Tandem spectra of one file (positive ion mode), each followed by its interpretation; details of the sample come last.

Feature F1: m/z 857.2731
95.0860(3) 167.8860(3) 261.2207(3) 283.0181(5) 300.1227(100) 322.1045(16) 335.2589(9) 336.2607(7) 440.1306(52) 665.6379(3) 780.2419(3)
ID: Not annotated. RT = 433 s

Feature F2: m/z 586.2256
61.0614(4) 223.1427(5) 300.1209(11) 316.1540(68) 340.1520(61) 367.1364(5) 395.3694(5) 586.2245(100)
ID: Ion formula C28H37NNaO11+; adduct and structure open. This ion alone may not settle the call. Estimated probability 0.94. RT = 416 s.
Annotated peaks: 300.1209 = C15H19NNaO4+ | 316.1540 = C18H22NO4+ | 340.1520 = C18H23NNaO4+ | 367.1364 = C16H24NaO8+ | 586.2245 = C28H37NNaO11+ (precursor)

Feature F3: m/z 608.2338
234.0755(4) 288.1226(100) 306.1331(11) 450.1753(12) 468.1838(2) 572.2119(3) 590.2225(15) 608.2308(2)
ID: Best ion formula, uncertain: C29H38NO13+. Estimated probability 0.80. RT = 374 s.
Annotated peaks: 288.1226 = C16H18NO4+ | 306.1331 = C16H20NO5+ | 450.1753 = C22H28NO9+ | 590.2225 = C29H36NO12+ (H2O lost) | 608.2308 = C29H38NO13+ (precursor)

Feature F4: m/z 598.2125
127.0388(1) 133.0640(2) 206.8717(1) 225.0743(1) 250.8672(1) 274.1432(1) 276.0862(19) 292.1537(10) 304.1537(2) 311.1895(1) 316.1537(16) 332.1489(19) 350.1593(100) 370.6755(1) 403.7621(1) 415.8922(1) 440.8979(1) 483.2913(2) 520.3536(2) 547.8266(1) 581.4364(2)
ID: Ion formula C27H36NO14+; adduct and structure open. Estimated probability 0.96. RT = 359 s.
Annotated peaks: 276.0862 = C14H14NO5+ | 292.1537 = C16H22NO4+ | 316.1537 = C18H22NO4+ | 332.1489 = C18H22NO5+ | 350.1593 = C18H24NO6+

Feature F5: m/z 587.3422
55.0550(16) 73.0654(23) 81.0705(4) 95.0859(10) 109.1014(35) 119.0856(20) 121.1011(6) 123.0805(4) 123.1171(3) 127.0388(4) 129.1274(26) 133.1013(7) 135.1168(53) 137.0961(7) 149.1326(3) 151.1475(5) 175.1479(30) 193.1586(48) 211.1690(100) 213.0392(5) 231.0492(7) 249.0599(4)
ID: Ion formula C30H51O11+; adduct and structure open. Estimated probability 0.93. RT = 443 s.
Annotated peaks: 55.0550 = C4H7+ | 73.0654 = C4H9O+ | 95.0859 = C7H11+ | 109.1014 = C8H13+ | 119.0856 = C9H11+ | 121.1011 = C9H13+ | 123.0805 = C8H11O+ | 129.1274 = C8H17O+ | 133.1013 = C10H13+ | 135.1168 = C10H15+ | 137.0961 = C9H13O+ | 151.1475 = C11H19+ | 175.1479 = C13H19+ | 193.1586 = C13H21O+ | 211.1690 = C13H23O2+ | 213.0392 = C9H9O6+ | 231.0492 = C9H11O7+ | 249.0599 = C9H13O8+

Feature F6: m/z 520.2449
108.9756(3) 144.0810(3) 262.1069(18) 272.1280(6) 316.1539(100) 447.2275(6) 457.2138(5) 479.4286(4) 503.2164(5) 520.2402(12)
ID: C29H34N3O6+; most likely C29H33N3O6 as [M+H]+. No structure assigned. Class: Harmala alkaloids. Estimated probability 0.96. RT = 371 s.
Annotated peaks: 262.1069 = C14H16NO4+ | 272.1280 = C16H18NO3+ | 316.1539 = C18H22NO4+ | 447.2275 = C27H31N2O4+ (C2H3NO2 lost) | 457.2138 = C28H29N2O4+ (CH5NO2 lost) | 503.2164 = C29H31N2O6+ (NH3 lost) | 520.2402 = C29H34N3O6+ (precursor)

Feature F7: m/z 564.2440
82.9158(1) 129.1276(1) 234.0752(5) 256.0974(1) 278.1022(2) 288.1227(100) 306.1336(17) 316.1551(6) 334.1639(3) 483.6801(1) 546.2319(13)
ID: Ion formula C28H38NO11+; adduct and structure open. Estimated probability 0.95. RT = 409 s.
Annotated peaks: 234.0752 = C12H12NO4+ | 288.1227 = C16H18NO4+ | 306.1336 = C16H20NO5+ | 316.1551 = C18H22NO4+ | 546.2319 = C28H36NO10+ (H2O lost)

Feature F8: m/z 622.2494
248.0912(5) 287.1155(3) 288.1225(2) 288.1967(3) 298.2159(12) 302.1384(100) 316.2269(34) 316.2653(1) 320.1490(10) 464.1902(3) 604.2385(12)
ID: Best ion formula, uncertain: C30H40NO13+. This ion alone may not settle the call. Estimated probability 0.67. RT = 356 s.
Annotated peaks: 248.0912 = C13H14NO4+ | 298.2159 = C20H28NO+ | 302.1384 = C17H20NO4+ | 316.2269 = C20H30NO2+ | 320.1490 = C17H22NO5+ | 604.2385 = C30H38NO12+ (H2O lost)

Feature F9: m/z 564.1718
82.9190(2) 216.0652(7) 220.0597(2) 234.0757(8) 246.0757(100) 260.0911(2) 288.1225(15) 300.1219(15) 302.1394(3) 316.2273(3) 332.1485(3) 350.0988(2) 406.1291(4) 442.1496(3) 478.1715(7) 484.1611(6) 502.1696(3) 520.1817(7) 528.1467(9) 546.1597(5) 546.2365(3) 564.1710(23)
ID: Best ion formula, uncertain: C26H30NO13+. Estimated probability 0.63. RT = 375 s.
Annotated peaks: 216.0652 = C12H10NO3+ | 234.0757 = C12H12NO4+ | 246.0757 = C13H12NO4+ | 288.1225 = C16H18NO4+ | 300.1219 = C17H18NO4+ | 406.1291 = C23H20NO6+ | 478.1715 = C23H28NO10+ (C3H2O3 lost) | 484.1611 = C25H26NO9+ (CH4O4 lost) | 520.1817 = C25H30NO11+ (CO2 lost) | 546.1597 = C26H28NO12+ (H2O lost) | 564.1710 = C26H30NO13+ (precursor)

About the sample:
Species: Ptelea trifoliata
MS platform: Orbitrap Fusion
Sample: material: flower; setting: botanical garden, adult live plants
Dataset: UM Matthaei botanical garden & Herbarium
